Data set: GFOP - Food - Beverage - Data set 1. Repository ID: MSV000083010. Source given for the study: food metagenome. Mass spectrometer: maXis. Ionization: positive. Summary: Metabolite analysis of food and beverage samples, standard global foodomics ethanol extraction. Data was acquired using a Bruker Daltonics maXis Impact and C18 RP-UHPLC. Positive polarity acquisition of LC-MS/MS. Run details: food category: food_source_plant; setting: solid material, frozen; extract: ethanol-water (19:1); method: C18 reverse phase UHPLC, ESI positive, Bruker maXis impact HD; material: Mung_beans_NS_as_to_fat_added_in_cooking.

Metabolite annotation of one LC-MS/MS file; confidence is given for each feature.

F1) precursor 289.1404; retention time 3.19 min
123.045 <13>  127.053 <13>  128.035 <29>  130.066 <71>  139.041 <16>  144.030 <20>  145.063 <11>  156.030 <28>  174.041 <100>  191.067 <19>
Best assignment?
Ion C12H21N2O6+, likely [M+H]+ of C12H20N2O6; structure open.
Peak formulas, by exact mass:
  123.045 C7H7O2+
  128.035 C5H6NO3+
  130.066 C9H8N+
  144.030 C5H6NO4+
  156.030 C6H6NO4+
  174.041 C6H8NO5+
  191.067 C6H11N2O5+ loss of C6H10O

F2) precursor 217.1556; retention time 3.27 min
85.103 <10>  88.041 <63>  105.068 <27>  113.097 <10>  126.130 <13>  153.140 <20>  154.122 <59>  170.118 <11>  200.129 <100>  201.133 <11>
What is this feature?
Ion C10H21N2O3+, likely [M+H]+ of C10H20N2O3; structure open.
Possible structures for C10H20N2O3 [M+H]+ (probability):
  3-amino-2-(heptanoylamino)propanoic acid, CCCCCCC(=O)NC(CN)C(=O)O: 0.44
  not listed: 0.56
Peak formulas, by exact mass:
  88.041 C3H6NO2+
  113.097 C7H13O+
  154.122 C9H16NO+ loss of CH5NO2
  170.118 C9H16NO2+ loss of CH5NO
  200.129 C10H18NO3+ loss of NH3

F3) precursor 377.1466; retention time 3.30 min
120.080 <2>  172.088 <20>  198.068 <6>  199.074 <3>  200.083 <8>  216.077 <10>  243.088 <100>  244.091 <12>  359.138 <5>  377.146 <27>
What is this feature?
Putatively Riboflavin (C17H20N4O6, [M+H]+): Cc1cc2nc3c(=O)[nH]c(=O)nc-3n(CC(O)C(O)C(O)CO)c2cc1C.
Peak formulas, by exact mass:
  172.088 C10H10N3+
  198.068 C11H8N3O+
  200.083 C11H10N3O+
  359.138 C17H19N4O5+ loss of H2O
  377.146 precursor

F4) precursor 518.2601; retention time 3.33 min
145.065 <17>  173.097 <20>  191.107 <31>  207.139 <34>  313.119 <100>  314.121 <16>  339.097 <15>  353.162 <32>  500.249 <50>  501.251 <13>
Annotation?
Formula only (level 4): ion C24H40NO11+; adduct uncertain.
Peak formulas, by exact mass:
  145.065 C10H9O+
  173.097 C12H13O+
  191.107 C12H15O2+
  207.139 C13H19O2+
  313.119 C14H19NO7+•
  353.162 C18H25O7+
  500.249 C24H38NO10+ loss of H2O

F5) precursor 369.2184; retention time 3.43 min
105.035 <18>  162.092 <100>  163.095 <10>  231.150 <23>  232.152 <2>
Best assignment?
Ion C22H29N2O3+, likely [M+H]+ of C22H28N2O3; structure open.
Peak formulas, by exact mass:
  105.035 C7H5O+
  162.092 C10H12NO+
  231.150 C14H19N2O+

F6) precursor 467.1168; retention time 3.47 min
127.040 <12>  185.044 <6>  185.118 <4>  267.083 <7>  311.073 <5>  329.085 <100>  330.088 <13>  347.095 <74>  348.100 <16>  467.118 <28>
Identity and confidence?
Ion C19H24NaO12+, likely [M+Na]+ of C19H24O12; structure open.
Peak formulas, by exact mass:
  127.040 C6H7O3+
  185.044 C6H10NaO5+
  185.118 C10H17O3+
  329.085 C12H18NaO9+
  347.095 C12H20NaO10+
  467.118 precursor

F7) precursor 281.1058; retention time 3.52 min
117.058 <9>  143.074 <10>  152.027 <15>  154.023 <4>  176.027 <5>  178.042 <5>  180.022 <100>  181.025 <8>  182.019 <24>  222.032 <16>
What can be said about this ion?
The ion is C14H18ClN2O2+.
Peak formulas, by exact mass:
  143.074 C10H9N+•
  152.027 C8H7ClN+
  176.027 C10H7ClN+
  178.042 C10H9ClN+
  180.022 C9H7ClNO+
  222.032 C11H9ClNO2+ loss of C3H9N

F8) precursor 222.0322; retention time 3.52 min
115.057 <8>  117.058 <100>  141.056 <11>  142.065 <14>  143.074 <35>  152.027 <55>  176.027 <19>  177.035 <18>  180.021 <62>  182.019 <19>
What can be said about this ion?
The ion is C11H9ClNO2+. Co-elutes with F7, which gives this ion as a fragment: possibly formed in the source.
Peak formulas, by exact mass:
  117.058 C8H7N+•
  142.065 C10H8N+ loss of CHClO2
  143.074 C10H9N+•
  152.027 C8H7ClN+ loss of C3H2O2
  176.027 C10H7ClN+ loss of CH2O2
  177.035 C10H8ClN+•
  180.021 C9H7ClNO+ loss of C2H2O

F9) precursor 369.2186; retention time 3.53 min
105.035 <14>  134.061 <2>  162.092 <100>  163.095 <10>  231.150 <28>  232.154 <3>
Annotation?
Ion C22H29N2O3+, likely [M+H]+ of C22H28N2O3; structure open.
Peak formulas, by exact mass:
  105.035 C7H5O+
  162.092 C10H12NO+
  231.150 C14H19N2O+

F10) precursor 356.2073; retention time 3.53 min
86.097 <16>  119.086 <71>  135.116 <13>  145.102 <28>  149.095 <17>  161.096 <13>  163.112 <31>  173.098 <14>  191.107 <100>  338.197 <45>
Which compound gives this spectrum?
Ion C18H30NO6+, likely [M+H]+ of C18H29NO6; structure open.
Peak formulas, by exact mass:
  86.097 C5H12N+
  119.086 C9H11+
  145.102 C11H13+
  163.112 C11H15O+
  173.098 C12H13O+
  191.107 C12H15O2+
  338.197 C18H28NO5+ loss of H2O

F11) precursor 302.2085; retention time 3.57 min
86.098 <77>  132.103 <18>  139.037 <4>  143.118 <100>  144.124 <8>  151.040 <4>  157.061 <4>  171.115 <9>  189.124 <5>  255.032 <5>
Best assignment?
Ion C14H28N3O4+, likely [M+H]+ of C14H27N3O4; structure open.
Possible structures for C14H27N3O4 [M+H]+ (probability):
  Gly-Ile-Ile, CCC(C)C(NC(=O)C(NC(=O)CN)C(C)CC)C(=O)O: 0.17
  Gly-Leu-Ile, CCC(C)C(NC(=O)C(CC(C)C)NC(=O)CN)C(=O)O: 0.05
  Gly-Ile-Leu, CCC(C)C(NC(=O)CN)C(=O)NC(CC(C)C)C(=O)O: 0.04
  not listed: 0.74
Peak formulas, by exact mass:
  132.103 C6H14NO2+
  143.118 C7H15N2O+
  189.124 C8H17N2O3+

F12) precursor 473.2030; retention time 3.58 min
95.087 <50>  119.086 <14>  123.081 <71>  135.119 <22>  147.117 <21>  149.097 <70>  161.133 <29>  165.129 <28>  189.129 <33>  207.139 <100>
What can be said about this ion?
Ion C22H33O11+, likely [M+H]+ of C22H32O11; structure open.
Peak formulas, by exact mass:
  95.087 C7H11+
  119.086 C9H11+
  123.081 C8H11O+
  147.117 C11H15+
  149.097 C10H13O+
  161.133 C12H17+
  165.129 C11H17O+
  189.129 C13H17O+
  207.139 C13H19O2+
